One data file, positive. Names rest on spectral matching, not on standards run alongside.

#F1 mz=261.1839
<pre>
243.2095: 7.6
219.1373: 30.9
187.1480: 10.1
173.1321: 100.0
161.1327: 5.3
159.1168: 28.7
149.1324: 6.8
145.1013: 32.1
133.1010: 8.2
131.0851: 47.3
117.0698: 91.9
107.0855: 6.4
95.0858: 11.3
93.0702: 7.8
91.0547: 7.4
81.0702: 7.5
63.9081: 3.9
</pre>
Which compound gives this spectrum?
Ion formula C17H25O2+; adduct and structure open. (p = 0.99). RT = 9.8 min.
Annotated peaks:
  219.1373: C14H19O2+ loss of C3H6
  187.1480: C14H19+ loss of C3H6O2
  173.1321: C13H17+ loss of C4H8O2
  161.1327: C12H17+
  159.1168: C12H15+
  149.1324: C11H17+
  145.1013: C11H13+
  133.1010: C10H13+
  131.0851: C10H11+
  117.0698: C9H9+
  107.0855: C8H11+
  95.0858: C7H11+
  93.0702: C7H9+
  91.0547: C7H7+
  81.0702: C6H9+

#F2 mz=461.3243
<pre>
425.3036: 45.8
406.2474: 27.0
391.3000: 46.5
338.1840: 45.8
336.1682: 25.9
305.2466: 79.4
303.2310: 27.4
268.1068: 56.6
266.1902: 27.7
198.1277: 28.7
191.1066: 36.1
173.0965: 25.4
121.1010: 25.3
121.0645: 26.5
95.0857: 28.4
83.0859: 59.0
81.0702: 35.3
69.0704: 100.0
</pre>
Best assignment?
Ion formula C28H45O5+; adduct and structure open. (p = 0.98). RT = 10.1 min.
Annotated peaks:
  425.3036: C28H41O3+ loss of 2 H2O
  305.2466: C20H33O2+
  303.2310: C20H31O2+
  191.1066: C12H15O2+
  173.0965: C12H13O+
  121.1010: C9H13+
  121.0645: C8H9O+
  95.0857: C7H11+
  83.0859: C6H11+
  81.0702: C6H9+
  69.0704: C5H9+

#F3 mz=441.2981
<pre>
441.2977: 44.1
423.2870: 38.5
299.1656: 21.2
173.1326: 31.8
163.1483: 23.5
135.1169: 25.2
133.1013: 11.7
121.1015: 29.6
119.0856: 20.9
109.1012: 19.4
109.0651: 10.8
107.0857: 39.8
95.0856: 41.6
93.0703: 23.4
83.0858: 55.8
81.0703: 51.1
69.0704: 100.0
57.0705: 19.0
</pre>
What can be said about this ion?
Ion formula C28H41O4+; adduct and structure open. (p = 0.99). RT = 10.1 min.
Annotated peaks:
  441.2977: C28H41O4+ precursor
  423.2870: C28H39O3+ loss of H2O
  173.1326: C13H17+
  163.1483: C12H19+
  135.1169: C10H15+
  133.1013: C10H13+
  121.1015: C9H13+
  119.0856: C9H11+
  109.1012: C8H13+
  109.0651: C7H9O+
  107.0857: C8H11+
  95.0856: C7H11+
  93.0703: C7H9+
  83.0858: C6H11+
  81.0703: C6H9+
  69.0704: C5H9+
  57.0705: C4H9+

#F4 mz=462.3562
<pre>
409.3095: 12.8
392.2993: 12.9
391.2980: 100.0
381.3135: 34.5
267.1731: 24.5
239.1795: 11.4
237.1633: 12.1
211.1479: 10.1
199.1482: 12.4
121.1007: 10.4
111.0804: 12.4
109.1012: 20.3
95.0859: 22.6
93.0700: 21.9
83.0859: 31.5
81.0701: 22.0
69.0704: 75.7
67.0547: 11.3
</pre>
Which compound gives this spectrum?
C28H48NO4+; most likely C28H44O4 as [M+NH4]+. No structure assigned. (p = 0.95). RT = 10.3 min.
Annotated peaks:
  409.3095: C28H41O2+ loss of 2 H2O + NH3
  391.2980: C28H39O+ loss of H9NO3
  381.3135: C27H41O+ loss of CH7NO3
  239.1795: C18H23+
  237.1633: C18H21+
  211.1479: C16H19+
  199.1482: C15H19+
  121.1007: C9H13+
  111.0804: C7H11O+
  109.1012: C8H13+
  95.0859: C7H11+
  93.0700: C7H9+
  83.0859: C6H11+
  81.0701: C6H9+
  69.0704: C5H9+
  67.0547: C5H7+

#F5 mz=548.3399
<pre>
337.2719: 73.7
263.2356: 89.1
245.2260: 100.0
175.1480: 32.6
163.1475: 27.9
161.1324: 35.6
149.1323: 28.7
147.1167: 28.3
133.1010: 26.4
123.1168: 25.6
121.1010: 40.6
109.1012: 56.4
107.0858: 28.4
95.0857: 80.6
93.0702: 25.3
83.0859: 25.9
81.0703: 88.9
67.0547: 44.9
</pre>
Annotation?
C27H50NO10+; most likely C27H46O10 as [M+NH4]+. No structure assigned. (p = 0.91). RT = 9.8 min.
Annotated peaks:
  337.2719: C21H37O3+
  263.2356: C18H31O+
  245.2260: C18H29+
  175.1480: C13H19+
  163.1475: C12H19+
  161.1324: C12H17+
  149.1323: C11H17+
  147.1167: C11H15+
  133.1010: C10H13+
  123.1168: C9H15+
  121.1010: C9H13+
  109.1012: C8H13+
  107.0858: C8H11+
  95.0857: C7H11+
  93.0702: C7H9+
  83.0859: C6H11+
  81.0703: C6H9+
  67.0547: C5H7+

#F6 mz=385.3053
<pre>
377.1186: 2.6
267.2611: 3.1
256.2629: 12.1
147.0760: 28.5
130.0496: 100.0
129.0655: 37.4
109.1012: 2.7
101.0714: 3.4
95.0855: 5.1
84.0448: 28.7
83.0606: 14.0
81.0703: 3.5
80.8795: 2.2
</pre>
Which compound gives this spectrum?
Level 2: Gln-C16:0 | C21H40N2O4 | [M+H]+ | N(C(=O)CCCCCCCCCCCCCCC)C(CCC(N)=O)C(=O)O Chain isomers are possible. RT = 10.1 min.
Annotated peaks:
  256.2629: C16H34NO+
  147.0760: C5H11N2O3+
  130.0496: C5H8NO3+
  129.0655: C5H9N2O2+
  109.1012: C8H13+
  101.0714: C4H9N2O+
  95.0855: C7H11+
  84.0448: C4H6NO+
  83.0606: C4H7N2+
  81.0703: C6H9+

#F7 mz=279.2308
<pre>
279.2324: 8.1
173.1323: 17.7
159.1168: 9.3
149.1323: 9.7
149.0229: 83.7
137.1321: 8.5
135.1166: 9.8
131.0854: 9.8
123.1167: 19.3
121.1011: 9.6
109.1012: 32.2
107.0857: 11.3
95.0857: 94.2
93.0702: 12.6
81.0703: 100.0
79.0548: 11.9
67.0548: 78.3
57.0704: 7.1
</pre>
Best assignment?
Ion formula C18H31O2+; adduct and structure open. (p = 1.00). RT = 9.8 min.
Annotated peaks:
  279.2324: C18H31O2+ precursor
  149.1323: C11H17+
  137.1321: C10H17+
  135.1166: C10H15+
  131.0854: C10H11+
  123.1167: C9H15+
  121.1011: C9H13+
  109.1012: C8H13+
  107.0857: C8H11+
  95.0857: C7H11+
  93.0702: C7H9+
  81.0703: C6H9+
  79.0548: C6H7+
  67.0548: C5H7+
  57.0704: C4H9+

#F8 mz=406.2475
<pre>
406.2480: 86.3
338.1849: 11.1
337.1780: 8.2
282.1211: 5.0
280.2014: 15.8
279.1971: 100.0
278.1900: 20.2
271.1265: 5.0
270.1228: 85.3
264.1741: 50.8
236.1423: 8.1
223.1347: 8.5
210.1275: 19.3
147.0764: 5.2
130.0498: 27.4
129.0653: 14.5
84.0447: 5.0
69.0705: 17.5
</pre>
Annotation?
C25H32N3O2+; most likely C25H31N3O2 as [M+H]+. No structure assigned. (p = 0.96). RT = 9.8 min.
Annotated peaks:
  406.2480: C25H32N3O2+ precursor
  338.1849: C20H24N3O2+ loss of C5H8
  279.1971: C20H25N+•
  278.1900: C20H24N+
  270.1228: C15H16N3O2+
  264.1741: C19H22N+
  236.1423: C17H18N+
  210.1275: C15H16N+
  129.0653: C5H9N2O2+
  84.0447: C4H6NO+
  69.0705: C5H9+

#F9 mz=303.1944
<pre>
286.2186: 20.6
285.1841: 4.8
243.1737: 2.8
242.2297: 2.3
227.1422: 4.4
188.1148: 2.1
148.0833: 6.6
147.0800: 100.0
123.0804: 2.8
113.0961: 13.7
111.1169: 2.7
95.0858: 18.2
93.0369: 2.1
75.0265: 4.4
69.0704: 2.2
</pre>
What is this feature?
Ion formula C19H27O3+; adduct and structure open. (p = 1.00). RT = 9.7 min.
Annotated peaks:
  285.1841: C19H25O2+ loss of H2O
  227.1422: C16H19O+ loss of C3H8O2
  147.0800: C10H11O+
  113.0961: C7H13O+
  95.0858: C7H11+

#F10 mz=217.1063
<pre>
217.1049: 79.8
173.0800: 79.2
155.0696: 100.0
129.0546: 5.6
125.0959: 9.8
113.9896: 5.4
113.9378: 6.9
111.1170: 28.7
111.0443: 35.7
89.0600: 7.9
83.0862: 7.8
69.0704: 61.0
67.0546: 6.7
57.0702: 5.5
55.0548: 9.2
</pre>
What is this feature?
Unknown. RT = 9.7 min

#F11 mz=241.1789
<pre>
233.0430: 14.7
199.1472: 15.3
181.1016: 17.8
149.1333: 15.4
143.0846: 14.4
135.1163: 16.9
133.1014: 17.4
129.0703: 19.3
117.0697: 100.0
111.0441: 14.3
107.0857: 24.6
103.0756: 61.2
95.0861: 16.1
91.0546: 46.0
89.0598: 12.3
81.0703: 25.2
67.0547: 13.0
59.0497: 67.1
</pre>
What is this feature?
Ion formula C14H25O3+; adduct and structure open. (p = 0.99). RT = 10.1 min.
Annotated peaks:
  149.1333: C11H17+ loss of C3H8O3
  143.0846: C11H11+ loss of C3H14O3
  135.1163: C10H15+
  129.0703: C10H9+
  117.0697: C9H9+
  111.0441: C6H7O2+
  107.0857: C8H11+
  103.0756: C5H11O2+
  95.0861: C7H11+
  91.0546: C7H7+
  81.0703: C6H9+
  67.0547: C5H7+
  59.0497: C3H7O+

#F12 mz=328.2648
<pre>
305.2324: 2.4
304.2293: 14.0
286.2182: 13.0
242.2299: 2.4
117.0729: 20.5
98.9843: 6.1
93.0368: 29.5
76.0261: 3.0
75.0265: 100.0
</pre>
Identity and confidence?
Unassigned. RT = 10.3 min

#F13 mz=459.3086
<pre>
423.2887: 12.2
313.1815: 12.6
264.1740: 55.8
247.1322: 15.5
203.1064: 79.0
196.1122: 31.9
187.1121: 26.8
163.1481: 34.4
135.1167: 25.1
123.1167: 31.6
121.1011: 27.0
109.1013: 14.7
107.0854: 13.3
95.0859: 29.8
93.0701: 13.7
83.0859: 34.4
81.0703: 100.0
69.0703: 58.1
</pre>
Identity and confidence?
Ion formula C28H43O5+; adduct and structure open. (p = 0.96). RT = 9.8 min.
Annotated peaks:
  423.2887: C28H39O3+ loss of 2 H2O
  247.1322: C15H19O3+
  203.1064: C13H15O2+
  187.1121: C13H15O+
  163.1481: C12H19+
  135.1167: C10H15+
  123.1167: C9H15+
  121.1011: C9H13+
  109.1013: C8H13+
  107.0854: C8H11+
  95.0859: C7H11+
  93.0701: C7H9+
  83.0859: C6H11+
  81.0703: C6H9+
  69.0703: C5H9+

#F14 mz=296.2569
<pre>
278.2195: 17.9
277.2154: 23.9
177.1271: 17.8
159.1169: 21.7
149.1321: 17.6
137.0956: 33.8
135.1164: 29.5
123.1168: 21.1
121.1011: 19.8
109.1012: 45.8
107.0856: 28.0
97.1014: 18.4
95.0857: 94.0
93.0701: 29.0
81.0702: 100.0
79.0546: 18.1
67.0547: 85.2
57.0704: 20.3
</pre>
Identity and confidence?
Ion formula C18H34NO2+; adduct and structure open. (p = 1.00). RT = 9.8 min.
Annotated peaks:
  159.1169: C12H15+
  149.1321: C11H17+
  137.0956: C9H13O+
  135.1164: C10H15+
  123.1168: C9H15+
  121.1011: C9H13+
  109.1012: C8H13+
  107.0856: C8H11+
  97.1014: C7H13+
  95.0857: C7H11+
  93.0701: C7H9+
  81.0702: C6H9+
  79.0546: C6H7+
  67.0547: C5H7+
  57.0704: C4H9+

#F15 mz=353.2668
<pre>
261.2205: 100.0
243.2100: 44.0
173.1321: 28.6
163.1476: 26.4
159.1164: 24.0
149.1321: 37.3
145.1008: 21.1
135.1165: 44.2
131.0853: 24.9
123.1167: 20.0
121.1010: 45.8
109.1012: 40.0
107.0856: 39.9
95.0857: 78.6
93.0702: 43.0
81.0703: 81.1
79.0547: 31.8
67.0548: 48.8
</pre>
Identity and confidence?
Ion formula C21H37O4+; adduct and structure open. (p = 1.00). RT = 10.4 min.
Annotated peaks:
  261.2205: C18H29O+ loss of C3H8O3
  243.2100: C18H27+
  173.1321: C13H17+
  163.1476: C12H19+
  159.1164: C12H15+
  149.1321: C11H17+
  145.1008: C11H13+
  135.1165: C10H15+
  131.0853: C10H11+
  123.1167: C9H15+
  121.1010: C9H13+
  109.1012: C8H13+
  107.0856: C8H11+
  95.0857: C7H11+
  93.0702: C7H9+
  81.0703: C6H9+
  79.0547: C6H7+
  67.0548: C5H7+

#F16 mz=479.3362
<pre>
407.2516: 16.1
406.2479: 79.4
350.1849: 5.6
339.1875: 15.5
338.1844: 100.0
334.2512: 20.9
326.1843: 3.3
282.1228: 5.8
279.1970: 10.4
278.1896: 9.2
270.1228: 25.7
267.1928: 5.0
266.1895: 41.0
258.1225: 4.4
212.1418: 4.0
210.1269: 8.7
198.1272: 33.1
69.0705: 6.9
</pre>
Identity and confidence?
C29H43N4O2+; most likely C29H39N3O2 as [M+NH4]+. No structure assigned. (p = 0.94). RT = 9.8 min.
Possible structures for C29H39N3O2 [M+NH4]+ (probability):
  echinulin, C=CC(C)(C)c1[nH]c2c(CC=C(C)C)cc(CC=C(C)C)cc2c1CC1N=C(O)C(C)N=C1O 0.16
  none of these 0.84
Annotated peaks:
  406.2479: C25H32N3O2+ loss of C4H11N
  350.1849: C21H24N3O2+
  338.1844: C20H24N3O2+
  334.2512: C24H32N+
  282.1228: C16H16N3O2+
  279.1970: C20H25N+•
  278.1896: C20H24N+
  270.1228: C15H16N3O2+
  266.1895: C19H24N+
  258.1225: C14H16N3O2+
  210.1269: C15H16N+
  198.1272: C14H16N+
  69.0705: C5H9+

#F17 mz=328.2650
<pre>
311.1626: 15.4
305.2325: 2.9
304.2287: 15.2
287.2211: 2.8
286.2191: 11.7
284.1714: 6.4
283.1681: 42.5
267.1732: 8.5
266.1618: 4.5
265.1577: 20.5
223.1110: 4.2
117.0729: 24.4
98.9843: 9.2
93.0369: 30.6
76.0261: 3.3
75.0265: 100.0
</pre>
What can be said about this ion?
Not annotated. RT = 9.7 min

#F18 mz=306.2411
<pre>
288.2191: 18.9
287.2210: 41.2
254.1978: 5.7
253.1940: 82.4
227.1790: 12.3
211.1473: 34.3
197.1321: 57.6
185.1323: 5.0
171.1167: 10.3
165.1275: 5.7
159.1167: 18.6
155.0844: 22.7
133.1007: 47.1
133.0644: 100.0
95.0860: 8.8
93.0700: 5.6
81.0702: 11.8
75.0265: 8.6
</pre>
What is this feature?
C19H32NO2+; most likely C19H28O2 as [M+NH4]+. No structure assigned. (p = 0.95). RT = 9.8 min.
Annotated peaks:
  253.1940: C19H25+ loss of 2 H2O + NH3
  227.1790: C17H23+ loss of C2H9NO2
  211.1473: C16H19+ loss of C3H13NO2
  165.1275: C11H17O+
  159.1167: C12H15+
  155.0844: C12H11+
  133.1007: C10H13+
  133.0644: C9H9O+
  95.0860: C7H11+
  93.0700: C7H9+
  81.0702: C6H9+

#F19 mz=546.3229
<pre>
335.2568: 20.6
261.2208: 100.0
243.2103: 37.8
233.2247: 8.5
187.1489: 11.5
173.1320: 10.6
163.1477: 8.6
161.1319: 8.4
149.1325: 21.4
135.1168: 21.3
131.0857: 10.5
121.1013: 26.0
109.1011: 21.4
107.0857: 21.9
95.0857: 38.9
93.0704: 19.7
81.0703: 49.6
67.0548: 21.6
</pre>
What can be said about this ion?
C27H48NO10+; most likely C27H44O10 as [M+NH4]+. No structure assigned. Likely class: Fatty Acyls. (p = 0.93). RT = 9.7 min.
Annotated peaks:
  335.2568: C21H35O3+
  261.2208: C18H29O+
  243.2103: C18H27+
  187.1489: C14H19+
  173.1320: C13H17+
  163.1477: C12H19+
  161.1319: C12H17+
  149.1325: C11H17+
  135.1168: C10H15+
  131.0857: C10H11+
  121.1013: C9H13+
  109.1011: C8H13+
  107.0857: C8H11+
  95.0857: C7H11+
  93.0704: C7H9+
  81.0703: C6H9+
  67.0548: C5H7+

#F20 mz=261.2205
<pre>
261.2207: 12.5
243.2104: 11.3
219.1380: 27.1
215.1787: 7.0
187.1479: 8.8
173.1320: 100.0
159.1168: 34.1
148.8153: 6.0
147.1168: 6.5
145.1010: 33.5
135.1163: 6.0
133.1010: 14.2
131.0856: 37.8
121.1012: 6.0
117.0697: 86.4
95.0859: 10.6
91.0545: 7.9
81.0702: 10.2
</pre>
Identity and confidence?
Ion formula C18H29O+; adduct and structure open. (p = 1.00). RT = 9.8 min.
Annotated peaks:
  261.2207: C18H29O+ precursor
  243.2104: C18H27+ loss of H2O
  215.1787: C16H23+ loss of C2H6O
  187.1479: C14H19+ loss of C4H10O
  173.1320: C13H17+ loss of C5H12O
  159.1168: C12H15+
  147.1168: C11H15+
  145.1010: C11H13+
  135.1163: C10H15+
  133.1010: C10H13+
  131.0856: C10H11+
  121.1012: C9H13+
  117.0697: C9H9+
  95.0859: C7H11+
  91.0545: C7H7+
  81.0702: C6H9+

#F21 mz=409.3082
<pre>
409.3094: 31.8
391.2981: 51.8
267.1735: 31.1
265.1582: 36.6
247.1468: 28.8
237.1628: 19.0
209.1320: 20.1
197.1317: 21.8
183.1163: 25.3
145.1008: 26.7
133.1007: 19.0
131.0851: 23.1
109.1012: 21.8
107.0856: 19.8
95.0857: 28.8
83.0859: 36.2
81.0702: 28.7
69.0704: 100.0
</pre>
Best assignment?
Ion formula C28H41O2+; adduct and structure open. (p = 0.92). RT = 10.3 min.
Annotated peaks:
  409.3094: C28H41O2+ precursor
  391.2981: C28H39O+ loss of H2O
  267.1735: C19H23O+
  265.1582: C19H21O+
  237.1628: C18H21+
  209.1320: C16H17+
  197.1317: C15H17+
  183.1163: C14H15+
  145.1008: C11H13+
  133.1007: C10H13+
  131.0851: C10H11+
  109.1012: C8H13+
  107.0856: C8H11+
  95.0857: C7H11+
  83.0859: C6H11+
  81.0702: C6H9+
  69.0704: C5H9+

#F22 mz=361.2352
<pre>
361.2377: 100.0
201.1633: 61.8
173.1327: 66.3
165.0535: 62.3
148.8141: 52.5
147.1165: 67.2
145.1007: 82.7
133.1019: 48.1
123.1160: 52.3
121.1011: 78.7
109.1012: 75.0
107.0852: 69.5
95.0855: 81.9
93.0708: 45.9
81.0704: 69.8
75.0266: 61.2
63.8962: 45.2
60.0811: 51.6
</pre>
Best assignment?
Ion formula C22H33O4+; adduct and structure open. (p = 0.98). RT = 10.3 min.
Annotated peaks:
  361.2377: C22H33O4+ precursor
  201.1633: C15H21+
  173.1327: C13H17+
  165.0535: C9H9O3+
  147.1165: C11H15+
  145.1007: C11H13+
  133.1019: C10H13+
  123.1160: C9H15+
  121.1011: C9H13+
  109.1012: C8H13+
  107.0852: C8H11+
  95.0855: C7H11+
  81.0704: C6H9+

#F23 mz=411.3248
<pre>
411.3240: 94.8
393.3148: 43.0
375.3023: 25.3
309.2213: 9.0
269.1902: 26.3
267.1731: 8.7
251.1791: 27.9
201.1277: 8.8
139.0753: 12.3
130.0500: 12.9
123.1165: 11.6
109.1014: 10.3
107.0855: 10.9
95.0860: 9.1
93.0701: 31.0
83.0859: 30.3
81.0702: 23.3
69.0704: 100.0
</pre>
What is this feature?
Ion formula C28H43O2+; adduct and structure open. Likely class: Steroids and steroid derivatives. (p = 0.94). RT = 9.8 min.
Annotated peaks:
  411.3240: C28H43O2+ precursor
  393.3148: C28H41O+ loss of H2O
  309.2213: C22H29O+
  269.1902: C19H25O+
  267.1731: C19H23O+
  251.1791: C19H23+
  201.1277: C14H17O+
  139.0753: C8H11O2+
  123.1165: C9H15+
  109.1014: C8H13+
  107.0855: C8H11+
  95.0860: C7H11+
  93.0701: C7H9+
  83.0859: C6H11+
  81.0702: C6H9+
  69.0704: C5H9+

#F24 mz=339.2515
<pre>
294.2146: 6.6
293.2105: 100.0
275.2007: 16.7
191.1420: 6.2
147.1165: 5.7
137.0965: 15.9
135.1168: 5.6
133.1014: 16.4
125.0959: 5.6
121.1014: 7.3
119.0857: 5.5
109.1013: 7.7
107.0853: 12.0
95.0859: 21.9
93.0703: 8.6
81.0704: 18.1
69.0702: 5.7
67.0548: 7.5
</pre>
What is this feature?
C20H35O4+; most likely C20H34O4 as [M+H]+. No structure assigned. (p = 0.83). RT = 10.3 min.
Annotated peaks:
  293.2105: C18H29O3+ loss of C2H6O
  275.2007: C18H27O2+ loss of C2H8O2
  191.1420: C13H19O+
  147.1165: C11H15+
  137.0965: C9H13O+
  135.1168: C10H15+
  133.1014: C10H13+
  125.0959: C8H13O+
  121.1014: C9H13+
  119.0857: C9H11+
  109.1013: C8H13+
  107.0853: C8H11+
  95.0859: C7H11+
  93.0703: C7H9+
  81.0704: C6H9+
  69.0702: C5H9+
  67.0548: C5H7+

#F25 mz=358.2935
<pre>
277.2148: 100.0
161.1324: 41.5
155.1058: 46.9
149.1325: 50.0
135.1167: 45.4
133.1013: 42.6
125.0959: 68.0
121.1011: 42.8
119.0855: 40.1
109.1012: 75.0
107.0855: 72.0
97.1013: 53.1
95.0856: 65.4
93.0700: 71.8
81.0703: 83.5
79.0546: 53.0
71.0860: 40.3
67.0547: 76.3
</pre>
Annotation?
Ion formula C20H40NO4+; adduct and structure open. (p = 0.99). RT = 10.1 min.
Annotated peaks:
  277.2148: C18H29O2+ loss of C2H11NO2
  161.1324: C12H17+
  155.1058: C9H15O2+
  149.1325: C11H17+
  135.1167: C10H15+
  133.1013: C10H13+
  125.0959: C8H13O+
  121.1011: C9H13+
  119.0855: C9H11+
  109.1012: C8H13+
  107.0855: C8H11+
  97.1013: C7H13+
  95.0856: C7H11+
  93.0700: C7H9+
  81.0703: C6H9+
  79.0546: C6H7+
  71.0860: C5H11+
  67.0547: C5H7+

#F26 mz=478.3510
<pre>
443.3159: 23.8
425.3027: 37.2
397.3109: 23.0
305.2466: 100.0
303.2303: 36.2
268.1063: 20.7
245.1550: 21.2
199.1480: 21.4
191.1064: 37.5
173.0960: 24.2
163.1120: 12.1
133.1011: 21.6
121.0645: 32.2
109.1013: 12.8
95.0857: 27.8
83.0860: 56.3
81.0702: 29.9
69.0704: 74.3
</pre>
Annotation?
C28H48NO5+; most likely C28H44O5 as [M+NH4]+. No structure assigned. (p = 0.98). RT = 10.2 min.
Annotated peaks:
  443.3159: C28H43O4+ loss of H2O + NH3
  425.3027: C28H41O3+ loss of 2 H2O + NH3
  397.3109: C27H41O2+ loss of CH7NO3
  305.2466: C20H33O2+
  303.2303: C20H31O2+
  199.1480: C15H19+
  191.1064: C12H15O2+
  173.0960: C12H13O+
  163.1120: C11H15O+
  133.1011: C10H13+
  121.0645: C8H9O+
  109.1013: C8H13+
  95.0857: C7H11+
  83.0860: C6H11+
  81.0702: C6H9+
  69.0704: C5H9+

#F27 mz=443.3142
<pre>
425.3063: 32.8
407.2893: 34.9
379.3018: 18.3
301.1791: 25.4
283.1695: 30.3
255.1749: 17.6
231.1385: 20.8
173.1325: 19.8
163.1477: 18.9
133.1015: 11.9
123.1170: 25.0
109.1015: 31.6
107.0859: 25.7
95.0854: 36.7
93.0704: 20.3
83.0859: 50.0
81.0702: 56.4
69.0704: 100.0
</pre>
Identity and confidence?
Ion formula C28H43O4+; adduct and structure open. (p = 1.00). RT = 10.0 min.
Annotated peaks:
  425.3063: C28H41O3+ loss of H2O
  301.1791: C19H25O3+
  283.1695: C19H23O2+
  255.1749: C18H23O+
  231.1385: C15H19O2+
  173.1325: C13H17+
  163.1477: C12H19+
  133.1015: C10H13+
  123.1170: C9H15+
  109.1015: C8H13+
  107.0859: C8H11+
  95.0854: C7H11+
  93.0704: C7H9+
  83.0859: C6H11+
  81.0702: C6H9+
  69.0704: C5H9+

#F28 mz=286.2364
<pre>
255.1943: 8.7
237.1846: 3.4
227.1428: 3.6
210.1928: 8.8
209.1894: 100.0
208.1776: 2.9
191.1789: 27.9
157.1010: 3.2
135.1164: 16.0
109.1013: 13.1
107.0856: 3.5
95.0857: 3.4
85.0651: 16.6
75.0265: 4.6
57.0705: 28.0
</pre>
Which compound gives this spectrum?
C16H32NO3+; most likely C16H28O3 as [M+NH4]+. No structure assigned. (p = 0.94). RT = 9.9 min.
Annotated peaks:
  255.1943: C15H27O3+ loss of CH5N
  209.1894: C14H25O+ loss of C2H7NO2
  191.1789: C14H23+ loss of C2H9NO3
  135.1164: C10H15+
  109.1013: C8H13+
  85.0651: C5H9O+
  57.0705: C4H9+

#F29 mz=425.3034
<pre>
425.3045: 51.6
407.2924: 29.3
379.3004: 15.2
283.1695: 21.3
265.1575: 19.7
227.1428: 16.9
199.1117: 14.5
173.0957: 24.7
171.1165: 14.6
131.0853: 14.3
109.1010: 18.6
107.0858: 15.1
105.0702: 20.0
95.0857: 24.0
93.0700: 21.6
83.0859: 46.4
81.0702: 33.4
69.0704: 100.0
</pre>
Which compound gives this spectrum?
Ion formula C28H41O3+; adduct and structure open. (p = 1.00) Possibly an in-source product of F26. RT = 10.1 min.
Annotated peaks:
  425.3045: C28H41O3+ precursor
  407.2924: C28H39O2+ loss of H2O
  379.3004: C27H39O+ loss of CH2O2
  283.1695: C19H23O2+
  265.1575: C19H21O+
  227.1428: C16H19O+
  199.1117: C14H15O+
  173.0957: C12H13O+
  171.1165: C13H15+
  131.0853: C10H11+
  109.1010: C8H13+
  107.0858: C8H11+
  105.0702: C8H9+
  95.0857: C7H11+
  93.0700: C7H9+
  83.0859: C6H11+
  81.0702: C6H9+
  69.0704: C5H9+

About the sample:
Listed for the study as a whole: Bacteria, Fungi
MS platform: Q Exactive Plus
Setting: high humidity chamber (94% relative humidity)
Material: building material coupon swab
Title: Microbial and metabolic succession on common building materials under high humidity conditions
Keywords: metabolomics, built environment
